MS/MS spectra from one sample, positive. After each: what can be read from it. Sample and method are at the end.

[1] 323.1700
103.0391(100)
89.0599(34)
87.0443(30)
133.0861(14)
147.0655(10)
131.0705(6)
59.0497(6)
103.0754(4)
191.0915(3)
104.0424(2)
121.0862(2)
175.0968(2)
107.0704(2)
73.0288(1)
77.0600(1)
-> Composition C14H27O8+; not identified further. Estimated probability 1.00. tR 132 s.
Structure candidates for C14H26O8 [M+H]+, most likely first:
1,4,7,10,13,16,19-heptaoxacyclohenicosan-2-one, O=C1COCCOCCOCCOCCOCCOCCO1: 0.43
other: 0.57
Assigned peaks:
147.0655 C6H11O4+
131.0705 C6H11O3+
103.0391 C4H7O3+
89.0599 C4H9O2+
87.0443 C4H7O2+
59.0497 C3H7O+

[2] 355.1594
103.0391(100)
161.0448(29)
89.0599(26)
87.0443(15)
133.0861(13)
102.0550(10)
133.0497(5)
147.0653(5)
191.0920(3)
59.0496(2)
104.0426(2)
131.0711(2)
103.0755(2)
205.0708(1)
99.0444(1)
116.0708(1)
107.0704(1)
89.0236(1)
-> Ion C14H27O10+, likely [M+H]+ of C14H26O10; structure open. Likely class: Carboxylic acids and derivatives. Estimated probability 0.99. tR 132 s.
Assigned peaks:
161.0448 C6H9O5+
147.0653 C6H11O4+
133.0497 C5H9O4+
103.0391 C4H7O3+
89.0599 C4H9O2+
87.0443 C4H7O2+

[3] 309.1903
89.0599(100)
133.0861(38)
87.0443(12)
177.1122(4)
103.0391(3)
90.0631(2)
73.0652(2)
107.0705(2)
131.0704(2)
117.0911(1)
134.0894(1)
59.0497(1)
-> Ion C14H29O7+, likely [M+H]+ of C14H28O7; structure open. Estimated probability 0.91. tR 135 s.
Structure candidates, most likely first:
21-Crown-7, C1COCCOCCOCCOCCOCCOCCO1 as [M+H]+: 0.41
heptaethylene glycol, OCCOCCOCCOCCOCCOCCOCCO as [M+H-H2O]+: 0.40
other: 0.19
Assigned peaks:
89.0599 C4H9O2+
87.0443 C4H7O2+

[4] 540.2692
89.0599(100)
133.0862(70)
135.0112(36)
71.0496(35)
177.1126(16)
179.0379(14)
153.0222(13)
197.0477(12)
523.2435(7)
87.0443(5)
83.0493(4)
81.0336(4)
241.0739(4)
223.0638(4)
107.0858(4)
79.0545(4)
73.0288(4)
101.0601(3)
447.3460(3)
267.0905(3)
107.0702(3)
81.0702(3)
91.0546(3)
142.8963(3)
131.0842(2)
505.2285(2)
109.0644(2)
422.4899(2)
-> C23H39N7O6P+ fits the precursor and fragments; [M+H]+ of C23H38N7O6P. Structure not assigned. tR 139 s.
Assigned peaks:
523.2435 C23H36N6O6P+ loss of NH3
87.0443 C4H7O2+
83.0493 C5H7O+
81.0336 C5H5O+
71.0496 C4H7O+

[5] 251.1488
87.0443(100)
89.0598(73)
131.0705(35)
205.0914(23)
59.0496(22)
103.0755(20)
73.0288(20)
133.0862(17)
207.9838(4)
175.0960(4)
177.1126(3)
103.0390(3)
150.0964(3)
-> Ion C11H23O6+, likely [M+H]+ of C11H22O6; structure open. Estimated probability 0.97. tR 140 s.
Structure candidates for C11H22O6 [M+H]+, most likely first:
methyl 3-[2-[2-(2-methoxyethoxy)ethoxy]ethoxy]propanoate, COCCOCCOCCOCCC(=O)OC: 0.11
other: 0.89
Assigned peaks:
131.0705 C6H11O3+
103.0755 C5H11O2+
89.0598 C4H9O2+
87.0443 C4H7O2+
73.0288 C3H5O2+
59.0496 C3H7O+

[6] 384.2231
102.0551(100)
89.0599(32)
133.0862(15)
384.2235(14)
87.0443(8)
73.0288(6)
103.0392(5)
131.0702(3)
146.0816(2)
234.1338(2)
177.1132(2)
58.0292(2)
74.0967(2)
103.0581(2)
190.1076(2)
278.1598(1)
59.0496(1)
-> Composition C16H34NO9+; not identified further. Likely class: Carboxylic acids and derivatives. Estimated probability 0.99. tR 144 s.
Assigned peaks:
384.2235 C16H34NO9+ (precursor)
103.0392 C4H7O3+
102.0551 C4H8NO2+
89.0599 C4H9O2+
87.0443 C4H7O2+
73.0288 C3H5O2+

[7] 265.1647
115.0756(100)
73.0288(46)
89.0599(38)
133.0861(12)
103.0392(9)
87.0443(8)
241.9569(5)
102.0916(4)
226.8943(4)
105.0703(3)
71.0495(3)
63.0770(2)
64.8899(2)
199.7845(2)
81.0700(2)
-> Composition C12H25O6+; not identified further. Estimated probability 1.00. tR 144 s.
Assigned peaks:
115.0756 C6H11O2+
103.0392 C4H7O3+
89.0599 C4H9O2+
87.0443 C4H7O2+
73.0288 C3H5O2+

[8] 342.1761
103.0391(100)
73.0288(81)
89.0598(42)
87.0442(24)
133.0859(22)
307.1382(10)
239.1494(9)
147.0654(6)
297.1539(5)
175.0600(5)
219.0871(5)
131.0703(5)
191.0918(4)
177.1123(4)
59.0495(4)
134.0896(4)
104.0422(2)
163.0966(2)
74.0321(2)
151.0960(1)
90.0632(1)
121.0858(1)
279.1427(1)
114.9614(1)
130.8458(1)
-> Ion C13H28NO9+, likely [M+NH4]+ of C13H24O9; structure open. Estimated probability 0.97. tR 144 s.
Structure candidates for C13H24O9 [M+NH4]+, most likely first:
O=COCCOCCOCCOCCOCCOCC(=O)O (in silico): 0.09
O=COC(=O)COCCOCCOCCOCCOCCO (in silico): 0.06
other: 0.85
Assigned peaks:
307.1382 C13H23O8+ loss of H2O + NH3
297.1539 C12H25O8+ loss of CH3NO
239.1494 C10H23O6+
191.0918 C8H15O5+
175.0600 C7H11O5+
147.0654 C6H11O4+
131.0703 C6H11O3+
103.0391 C4H7O3+
89.0598 C4H9O2+
87.0442 C4H7O2+
73.0288 C3H5O2+

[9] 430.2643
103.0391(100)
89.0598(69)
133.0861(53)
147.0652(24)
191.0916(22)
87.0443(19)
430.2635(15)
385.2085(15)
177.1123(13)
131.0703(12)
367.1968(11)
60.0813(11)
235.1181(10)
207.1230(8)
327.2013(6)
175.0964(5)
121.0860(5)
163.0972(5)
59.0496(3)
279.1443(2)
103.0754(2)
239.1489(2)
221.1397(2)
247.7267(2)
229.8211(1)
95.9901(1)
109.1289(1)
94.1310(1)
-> Ion C18H40NO10+, likely [M+NH4]+ of C18H36O10; structure open. Estimated probability 0.93. tR 146 s.
Structure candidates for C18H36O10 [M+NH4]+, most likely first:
CCOC(=O)COCCOCCOCCOCCOCCOCCOCCO: 0.35
COC(=O)CCOCCOCCOCCOCCOCCOCCOCCO: 0.13
other: 0.52
Assigned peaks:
430.2635 C18H40NO10+ (precursor)
385.2085 C16H33O10+ loss of C2H7N
367.1968 C16H31O9+ loss of C2H9NO
327.2013 C14H31O8+
235.1181 C10H19O6+
207.1230 C9H19O5+
191.0916 C8H15O5+
175.0964 C8H15O4+
163.0972 C7H15O4+
147.0652 C6H11O4+
131.0703 C6H11O3+
121.0860 C5H13O3+
103.0391 C4H7O3+
89.0598 C4H9O2+
87.0443 C4H7O2+

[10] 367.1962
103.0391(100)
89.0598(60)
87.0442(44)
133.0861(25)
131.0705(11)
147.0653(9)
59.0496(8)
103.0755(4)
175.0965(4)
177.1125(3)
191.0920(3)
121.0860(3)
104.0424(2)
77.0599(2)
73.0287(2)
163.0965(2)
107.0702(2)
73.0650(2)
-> Ion C16H31O9+, likely [M+H]+ of C16H30O9; structure open. Estimated probability 0.93. tR 147 s.
Structure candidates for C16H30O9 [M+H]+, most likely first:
O=C1COCCOCCOCCOCCOCCOCCOCCO1 (in silico): 0.17
other: 0.83
Assigned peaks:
147.0653 C6H11O4+
131.0705 C6H11O3+
103.0755 C5H11O2+
103.0391 C4H7O3+
89.0598 C4H9O2+
87.0442 C4H7O2+
59.0496 C3H7O+

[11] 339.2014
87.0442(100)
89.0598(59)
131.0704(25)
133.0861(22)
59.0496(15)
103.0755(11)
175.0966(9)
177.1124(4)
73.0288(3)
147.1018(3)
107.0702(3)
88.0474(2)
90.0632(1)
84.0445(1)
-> Ion C15H31O8+, likely [M+H]+ of C15H30O8; structure open. Estimated probability 0.92. tR 151 s.
Structure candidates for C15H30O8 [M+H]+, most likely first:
COCCOCCOCCOCCOCCOCCC(=O)OC: 0.32
other: 0.68
Assigned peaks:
175.0966 C8H15O4+
131.0704 C6H11O3+
103.0755 C5H11O2+
89.0598 C4H9O2+
87.0442 C4H7O2+
59.0496 C3H7O+

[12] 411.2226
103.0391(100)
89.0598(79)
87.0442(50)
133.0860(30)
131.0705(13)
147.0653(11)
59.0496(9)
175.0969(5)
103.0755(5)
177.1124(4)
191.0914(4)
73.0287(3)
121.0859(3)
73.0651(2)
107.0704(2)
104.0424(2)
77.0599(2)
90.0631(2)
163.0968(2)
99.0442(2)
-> Ion C18H35O10+, likely [M+H]+ of C18H34O10; structure open. Estimated probability 0.91. tR 157 s.
Structure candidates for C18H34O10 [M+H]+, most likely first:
O=C1COCCOCCOCCOCCOCCOCCOCCOCCO1 (in silico): 0.15
other: 0.85
Assigned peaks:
175.0969 C8H15O4+
147.0653 C6H11O4+
131.0705 C6H11O3+
103.0755 C5H11O2+
103.0391 C4H7O3+
89.0598 C4H9O2+
87.0442 C4H7O2+
59.0496 C3H7O+

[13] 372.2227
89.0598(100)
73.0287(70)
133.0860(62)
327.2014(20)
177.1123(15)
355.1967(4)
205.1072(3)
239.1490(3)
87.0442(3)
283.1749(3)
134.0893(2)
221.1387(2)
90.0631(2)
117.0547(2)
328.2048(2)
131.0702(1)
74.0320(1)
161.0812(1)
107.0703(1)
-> Ion C15H34NO9+, likely [M+NH4]+ of C15H30O9; structure open. Likely class: Carboxylic acids and derivatives. Estimated probability 0.99. tR 158 s.
Structure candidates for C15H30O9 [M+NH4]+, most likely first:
O=COCCOCCOCCOCCOCCOCCOCCO (in silico): 0.22
O=C(O)CCOCCOCCOCCOCCOCCOCCO: 0.05
other: 0.73
Assigned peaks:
327.2014 C14H31O8+ loss of CH3NO
89.0598 C4H9O2+
73.0287 C3H5O2+

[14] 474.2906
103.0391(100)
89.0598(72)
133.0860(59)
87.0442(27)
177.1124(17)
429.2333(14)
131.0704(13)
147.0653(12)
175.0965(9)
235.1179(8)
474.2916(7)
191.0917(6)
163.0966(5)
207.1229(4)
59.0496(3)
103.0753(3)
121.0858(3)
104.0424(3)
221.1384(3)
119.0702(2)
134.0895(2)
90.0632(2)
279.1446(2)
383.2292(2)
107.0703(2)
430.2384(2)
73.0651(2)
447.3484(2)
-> Ion C20H44NO11+, likely [M+NH4]+ of C20H40O11; structure open. Estimated probability 0.98. tR 159 s.
Structure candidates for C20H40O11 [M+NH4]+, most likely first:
CCOC(=O)COCCOCCOCCOCCOCCOCCOCCOCCO (in silico): 0.19
other: 0.81
Assigned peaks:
474.2916 C20H44NO11+ (precursor)
429.2333 C18H37O11+ loss of C2H7N
235.1179 C10H19O6+
207.1229 C9H19O5+
191.0917 C8H15O5+
175.0965 C8H15O4+
163.0966 C7H15O4+
147.0653 C6H11O4+
131.0704 C6H11O3+
103.0391 C4H7O3+
89.0598 C4H9O2+
87.0442 C4H7O2+

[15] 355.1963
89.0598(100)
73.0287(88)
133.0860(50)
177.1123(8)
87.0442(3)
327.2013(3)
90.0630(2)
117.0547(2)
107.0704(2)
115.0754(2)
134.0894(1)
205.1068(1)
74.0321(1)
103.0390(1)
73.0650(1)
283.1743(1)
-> Ion C15H31O9+, likely [M+H]+ of C15H30O9; structure open. Likely class: Carboxylic acids and derivatives. Estimated probability 0.98. tR 159 s.
Structure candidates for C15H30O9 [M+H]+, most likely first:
O=COCCOCCOCCOCCOCCOCCOCCO (in silico): 0.22
other: 0.78
Assigned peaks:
89.0598 C4H9O2+
73.0287 C3H5O2+

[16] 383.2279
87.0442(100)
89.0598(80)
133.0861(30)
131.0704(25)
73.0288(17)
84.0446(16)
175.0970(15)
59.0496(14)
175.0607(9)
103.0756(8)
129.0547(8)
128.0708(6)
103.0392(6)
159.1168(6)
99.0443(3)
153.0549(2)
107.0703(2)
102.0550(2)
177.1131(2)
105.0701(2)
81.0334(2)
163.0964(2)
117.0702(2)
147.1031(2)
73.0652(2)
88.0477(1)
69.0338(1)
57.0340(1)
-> Ion C17H35O9+, likely [M+H]+ of C17H34O9; structure open. Estimated probability 0.90. tR 161 s.
Structure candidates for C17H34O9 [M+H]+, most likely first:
COCCOCCOCCOCCOCCOCCOCCC(=O)OC: 0.13
2-methoxy-1,4,7,10,13,16,19,22-octaoxacyclotetracosane, COC1COCCOCCOCCOCCOCCOCCOCCO1: 0.06
other: 0.81
Assigned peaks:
175.0970 C8H15O4+
175.0607 C7H11O5+
159.1168 C12H15+
131.0704 C6H11O3+
129.0547 C6H9O3+
103.0756 C5H11O2+
103.0392 C4H7O3+
89.0598 C4H9O2+
87.0442 C4H7O2+
73.0288 C3H5O2+
59.0496 C3H7O+

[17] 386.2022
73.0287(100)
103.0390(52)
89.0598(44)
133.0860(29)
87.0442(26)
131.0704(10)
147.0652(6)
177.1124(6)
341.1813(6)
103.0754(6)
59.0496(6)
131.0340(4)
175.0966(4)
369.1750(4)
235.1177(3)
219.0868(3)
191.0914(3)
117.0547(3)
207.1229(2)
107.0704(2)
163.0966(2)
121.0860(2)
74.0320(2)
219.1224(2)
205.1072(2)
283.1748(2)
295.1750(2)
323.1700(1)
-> Ion C15H32NO10+, likely [M+NH4]+ of C15H28O10; structure open. Estimated probability 0.94. tR 161 s.
Assigned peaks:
341.1813 C14H29O9+ loss of CH3NO
147.0652 C6H11O4+
131.0704 C6H11O3+
131.0340 C5H7O4+
103.0754 C5H11O2+
103.0390 C4H7O3+
89.0598 C4H9O2+
87.0442 C4H7O2+
73.0287 C3H5O2+
59.0496 C3H7O+

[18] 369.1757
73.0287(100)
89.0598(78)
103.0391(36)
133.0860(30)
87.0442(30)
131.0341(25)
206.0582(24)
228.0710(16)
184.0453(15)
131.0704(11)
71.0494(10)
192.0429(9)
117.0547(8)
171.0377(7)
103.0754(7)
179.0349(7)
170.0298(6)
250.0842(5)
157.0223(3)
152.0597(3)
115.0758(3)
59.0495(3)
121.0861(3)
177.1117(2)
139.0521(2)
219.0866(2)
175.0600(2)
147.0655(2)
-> Composition C15H29O10+; not identified further. May be an in-source fragment. Estimated probability 0.95. tR 163 s.
Assigned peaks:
179.0349 C9H7O4+
131.0704 C6H11O3+
131.0341 C5H7O4+
117.0547 C5H9O3+
103.0754 C5H11O2+
103.0391 C4H7O3+
89.0598 C4H9O2+
87.0442 C4H7O2+
73.0287 C3H5O2+
71.0494 C4H7O+

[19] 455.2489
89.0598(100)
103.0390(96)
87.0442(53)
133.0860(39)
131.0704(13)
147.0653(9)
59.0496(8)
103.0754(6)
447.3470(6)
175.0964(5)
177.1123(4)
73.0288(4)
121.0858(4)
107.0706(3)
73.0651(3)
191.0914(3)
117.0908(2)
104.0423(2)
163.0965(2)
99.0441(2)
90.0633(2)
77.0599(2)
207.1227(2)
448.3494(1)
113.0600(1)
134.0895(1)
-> Composition C20H39O11+; not identified further. Estimated probability 0.99. tR 164 s.
Structure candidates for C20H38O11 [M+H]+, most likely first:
O=C1COCCOCCOCCOCCOCCOCCOCCOCCOCCO1 (in silico): 0.13
COC(=O)CCOCCOCCOCCOCCOCCOCCOCCC(=O)OC: 0.09
other: 0.78
Assigned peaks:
175.0964 C8H15O4+
147.0653 C6H11O4+
131.0704 C6H11O3+
103.0754 C5H11O2+
103.0390 C4H7O3+
89.0598 C4H9O2+
87.0442 C4H7O2+
59.0496 C3H7O+

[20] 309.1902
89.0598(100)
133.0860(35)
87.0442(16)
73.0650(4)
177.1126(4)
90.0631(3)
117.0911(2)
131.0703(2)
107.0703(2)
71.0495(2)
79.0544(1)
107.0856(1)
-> Ion C14H29O7+, likely [M+H]+ of C14H28O7; structure open. Estimated probability 0.91. tR 166 s.
Structure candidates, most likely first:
21-Crown-7, C1COCCOCCOCCOCCOCCOCCO1 as [M+H]+: 0.41
heptaethylene glycol, OCCOCCOCCOCCOCCOCCOCCO as [M+H-H2O]+: 0.40
other: 0.19
Assigned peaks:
89.0598 C4H9O2+
87.0442 C4H7O2+

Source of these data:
Acquired on: Q Exactive
Run type: blank
Method: C18 RP-UHPLC Q Exactive positive
Project: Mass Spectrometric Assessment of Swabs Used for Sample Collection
